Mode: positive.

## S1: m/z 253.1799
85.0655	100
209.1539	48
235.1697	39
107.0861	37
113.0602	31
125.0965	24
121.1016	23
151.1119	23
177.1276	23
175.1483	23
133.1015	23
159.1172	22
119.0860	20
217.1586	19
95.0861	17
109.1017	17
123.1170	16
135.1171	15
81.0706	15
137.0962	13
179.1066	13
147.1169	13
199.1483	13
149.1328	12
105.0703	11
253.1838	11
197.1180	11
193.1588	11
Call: Ion C15H25O3+, likely [M+H]+ of C15H24O3; structure open. (p = 0.86). tR 5.4 min.

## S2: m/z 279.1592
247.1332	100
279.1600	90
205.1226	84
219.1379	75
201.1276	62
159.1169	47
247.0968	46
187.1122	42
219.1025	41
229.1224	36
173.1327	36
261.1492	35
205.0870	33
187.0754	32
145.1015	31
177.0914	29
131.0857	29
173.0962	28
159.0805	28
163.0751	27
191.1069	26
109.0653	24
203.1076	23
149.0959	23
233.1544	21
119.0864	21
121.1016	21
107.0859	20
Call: The ion is C16H23O4+. (p = 1.00). tR 5.0 min.

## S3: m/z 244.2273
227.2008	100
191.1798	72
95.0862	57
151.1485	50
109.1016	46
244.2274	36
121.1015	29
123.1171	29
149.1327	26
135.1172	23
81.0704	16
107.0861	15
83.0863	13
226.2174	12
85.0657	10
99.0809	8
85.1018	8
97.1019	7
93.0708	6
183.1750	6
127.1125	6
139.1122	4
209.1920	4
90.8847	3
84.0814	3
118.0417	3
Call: The ion is C14H30NO2+. (p = 1.00). tR 5.4 min.

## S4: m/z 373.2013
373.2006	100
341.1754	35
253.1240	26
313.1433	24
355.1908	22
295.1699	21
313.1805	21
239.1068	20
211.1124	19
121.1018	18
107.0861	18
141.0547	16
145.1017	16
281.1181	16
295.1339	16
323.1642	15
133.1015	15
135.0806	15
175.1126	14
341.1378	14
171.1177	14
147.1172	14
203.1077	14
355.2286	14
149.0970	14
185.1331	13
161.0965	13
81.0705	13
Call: The ion is C22H29O5+. (p = 1.00). tR 5.2 min.

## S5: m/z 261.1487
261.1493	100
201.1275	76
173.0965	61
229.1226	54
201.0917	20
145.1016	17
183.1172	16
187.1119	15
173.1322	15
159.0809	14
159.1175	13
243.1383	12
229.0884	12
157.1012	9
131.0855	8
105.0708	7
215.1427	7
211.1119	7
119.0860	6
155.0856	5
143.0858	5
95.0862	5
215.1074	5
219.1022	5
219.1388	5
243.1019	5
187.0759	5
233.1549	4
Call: The ion is C16H21O3+. (p = 1.00). tR 5.0 min.

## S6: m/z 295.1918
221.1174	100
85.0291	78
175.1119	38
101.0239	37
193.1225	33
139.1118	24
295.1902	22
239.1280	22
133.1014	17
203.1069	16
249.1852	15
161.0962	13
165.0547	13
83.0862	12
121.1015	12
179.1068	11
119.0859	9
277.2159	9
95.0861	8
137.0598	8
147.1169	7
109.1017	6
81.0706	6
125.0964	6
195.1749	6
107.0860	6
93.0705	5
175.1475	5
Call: Ion C17H27O4+, likely [M+H]+ of C17H26O4; structure open. (p = 0.85). tR 5.3 min.

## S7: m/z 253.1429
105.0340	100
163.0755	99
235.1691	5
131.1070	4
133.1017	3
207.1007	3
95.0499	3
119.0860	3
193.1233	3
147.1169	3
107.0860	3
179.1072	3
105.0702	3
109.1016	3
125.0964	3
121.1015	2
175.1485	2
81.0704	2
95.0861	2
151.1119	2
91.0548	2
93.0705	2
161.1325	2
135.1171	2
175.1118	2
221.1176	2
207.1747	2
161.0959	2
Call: Ion C14H21O4+, likely [M+H]+ of C14H20O4; structure open. (p = 0.98). tR 5.2 min.
Candidates for C14H20O4 [M+H]+, with the chance of each: 1-(1-methoxypropan-2-yloxy)propan-2-yl benzoate, COCC(C)OCC(C)OC(=O)c1ccccc1 (0.09); 3-(3-methoxypropoxy)propyl benzoate, COCCCOCCCOC(=O)c1ccccc1 (0.07); 2-(2-methoxypropoxy)propyl benzoate, COC(C)COC(C)COC(=O)c1ccccc1 (0.05); other (0.79)

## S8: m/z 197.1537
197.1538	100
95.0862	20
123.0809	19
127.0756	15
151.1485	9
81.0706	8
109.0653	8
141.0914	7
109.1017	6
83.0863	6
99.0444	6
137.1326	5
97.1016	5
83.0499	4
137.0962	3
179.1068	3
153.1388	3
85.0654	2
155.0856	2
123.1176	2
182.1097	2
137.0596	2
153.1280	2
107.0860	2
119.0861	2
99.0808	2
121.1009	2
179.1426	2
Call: The ion is C12H21O2+. (p = 1.00). tR 5.4 min.

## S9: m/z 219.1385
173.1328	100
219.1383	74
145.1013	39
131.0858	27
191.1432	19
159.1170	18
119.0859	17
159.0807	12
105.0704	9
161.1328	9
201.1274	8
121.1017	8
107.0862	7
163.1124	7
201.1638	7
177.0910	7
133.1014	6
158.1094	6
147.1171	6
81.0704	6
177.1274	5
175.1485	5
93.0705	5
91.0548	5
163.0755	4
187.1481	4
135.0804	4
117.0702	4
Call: The ion is C14H19O2+. (p = 1.00). tR 5.3 min.

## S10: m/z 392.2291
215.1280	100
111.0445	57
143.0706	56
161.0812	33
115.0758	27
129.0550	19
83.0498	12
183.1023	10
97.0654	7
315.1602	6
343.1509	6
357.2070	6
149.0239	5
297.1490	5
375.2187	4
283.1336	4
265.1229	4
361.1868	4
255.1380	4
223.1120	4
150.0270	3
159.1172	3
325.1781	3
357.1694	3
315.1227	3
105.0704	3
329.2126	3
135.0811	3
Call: Ion C18H34NO8+, likely [M+NH4]+ of C18H30O8; structure open. (p = 0.99). tR 5.2 min.

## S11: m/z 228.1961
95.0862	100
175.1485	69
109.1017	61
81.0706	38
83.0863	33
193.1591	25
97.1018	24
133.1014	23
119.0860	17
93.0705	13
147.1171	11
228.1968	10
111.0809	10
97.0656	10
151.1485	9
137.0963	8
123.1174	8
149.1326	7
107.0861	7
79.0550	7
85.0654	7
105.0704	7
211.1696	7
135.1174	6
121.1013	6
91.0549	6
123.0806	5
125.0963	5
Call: The ion is C13H26NO2+. Likely class: Fatty Acyls. (p = 1.00). tR 5.1 min.

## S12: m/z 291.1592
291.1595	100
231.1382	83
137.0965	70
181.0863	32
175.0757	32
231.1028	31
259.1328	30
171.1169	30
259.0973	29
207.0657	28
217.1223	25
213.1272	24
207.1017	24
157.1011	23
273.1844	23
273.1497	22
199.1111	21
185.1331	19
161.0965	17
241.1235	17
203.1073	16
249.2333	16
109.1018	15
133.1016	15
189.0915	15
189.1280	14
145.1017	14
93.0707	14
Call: The ion is C17H23O4+. (p = 1.00). tR 5.2 min.

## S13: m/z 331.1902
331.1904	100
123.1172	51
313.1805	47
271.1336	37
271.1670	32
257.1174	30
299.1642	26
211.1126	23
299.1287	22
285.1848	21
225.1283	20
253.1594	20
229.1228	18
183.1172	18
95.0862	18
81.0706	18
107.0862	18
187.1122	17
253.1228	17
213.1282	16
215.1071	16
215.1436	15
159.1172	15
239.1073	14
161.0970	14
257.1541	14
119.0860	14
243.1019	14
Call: The ion is C20H27O4+. (p = 1.00). tR 5.3 min.

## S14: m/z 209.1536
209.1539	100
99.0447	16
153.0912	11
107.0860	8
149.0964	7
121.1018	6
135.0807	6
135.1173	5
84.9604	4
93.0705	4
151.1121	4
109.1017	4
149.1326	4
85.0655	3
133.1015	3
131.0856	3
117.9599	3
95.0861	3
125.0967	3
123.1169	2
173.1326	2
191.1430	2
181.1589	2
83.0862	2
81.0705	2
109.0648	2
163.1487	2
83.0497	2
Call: The ion is C13H21O2+. (p = 1.00). tR 5.4 min.

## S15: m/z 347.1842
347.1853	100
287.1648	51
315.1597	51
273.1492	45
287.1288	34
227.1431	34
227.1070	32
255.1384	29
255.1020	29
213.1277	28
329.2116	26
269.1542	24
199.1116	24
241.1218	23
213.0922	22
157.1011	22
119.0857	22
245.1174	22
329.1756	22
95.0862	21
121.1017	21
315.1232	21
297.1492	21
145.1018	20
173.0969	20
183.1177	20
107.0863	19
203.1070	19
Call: The ion is C20H27O5+. (p = 1.00). tR 5.1 min.

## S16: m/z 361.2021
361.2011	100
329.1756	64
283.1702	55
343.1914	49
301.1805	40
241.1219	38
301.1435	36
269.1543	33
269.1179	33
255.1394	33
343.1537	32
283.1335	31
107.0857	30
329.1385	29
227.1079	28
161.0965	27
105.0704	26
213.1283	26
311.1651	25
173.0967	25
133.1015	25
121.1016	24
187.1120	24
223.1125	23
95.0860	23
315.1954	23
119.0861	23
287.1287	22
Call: The ion is C21H29O5+. (p = 1.00). tR 5.2 min.

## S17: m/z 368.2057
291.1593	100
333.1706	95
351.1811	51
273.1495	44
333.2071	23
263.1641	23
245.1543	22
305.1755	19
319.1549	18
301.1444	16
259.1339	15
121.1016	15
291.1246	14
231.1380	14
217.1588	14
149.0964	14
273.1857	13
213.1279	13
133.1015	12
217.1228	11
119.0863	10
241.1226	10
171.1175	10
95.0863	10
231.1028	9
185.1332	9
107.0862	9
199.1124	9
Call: Ion C19H30NO6+, likely [M+NH4]+ of C19H26O6; structure open. (p = 0.99). tR 5.1 min.

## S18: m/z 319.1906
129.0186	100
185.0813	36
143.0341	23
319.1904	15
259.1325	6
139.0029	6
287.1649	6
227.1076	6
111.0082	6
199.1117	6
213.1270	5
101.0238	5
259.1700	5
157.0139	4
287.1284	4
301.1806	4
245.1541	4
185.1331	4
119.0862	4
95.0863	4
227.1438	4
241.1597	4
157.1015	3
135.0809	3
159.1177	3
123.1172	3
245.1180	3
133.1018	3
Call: The ion is C19H27O4+. (p = 0.97). tR 5.4 min.

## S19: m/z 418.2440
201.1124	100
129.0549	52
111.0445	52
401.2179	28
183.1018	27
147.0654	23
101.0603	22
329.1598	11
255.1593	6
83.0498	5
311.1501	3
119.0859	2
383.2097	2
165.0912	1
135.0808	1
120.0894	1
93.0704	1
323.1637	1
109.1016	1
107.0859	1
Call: Tentative: (AA-BD)2 cylic (C20H32O8, [M+NH4]+), O=C1CCCCC(=O)OCCCCOC(=O)CCCCC(=O)OCCCCO1, or a close isomer. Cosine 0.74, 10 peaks. tR 5.3 min.

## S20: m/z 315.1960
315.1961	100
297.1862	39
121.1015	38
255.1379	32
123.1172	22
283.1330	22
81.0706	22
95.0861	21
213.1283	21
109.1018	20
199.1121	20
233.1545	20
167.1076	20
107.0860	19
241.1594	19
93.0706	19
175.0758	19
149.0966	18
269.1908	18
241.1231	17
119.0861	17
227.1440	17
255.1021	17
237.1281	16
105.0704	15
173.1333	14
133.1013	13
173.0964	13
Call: The ion is C20H27O3+. (p = 1.00). tR 5.4 min.

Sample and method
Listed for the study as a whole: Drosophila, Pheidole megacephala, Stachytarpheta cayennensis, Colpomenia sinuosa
Acquired on: Q Exactive
Method: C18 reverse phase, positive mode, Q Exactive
Extract: methanol (100%)
Material: seawater dissolved organic matter
Latitude and longitude as deposited: 21.63 N, 158.05 W
Study: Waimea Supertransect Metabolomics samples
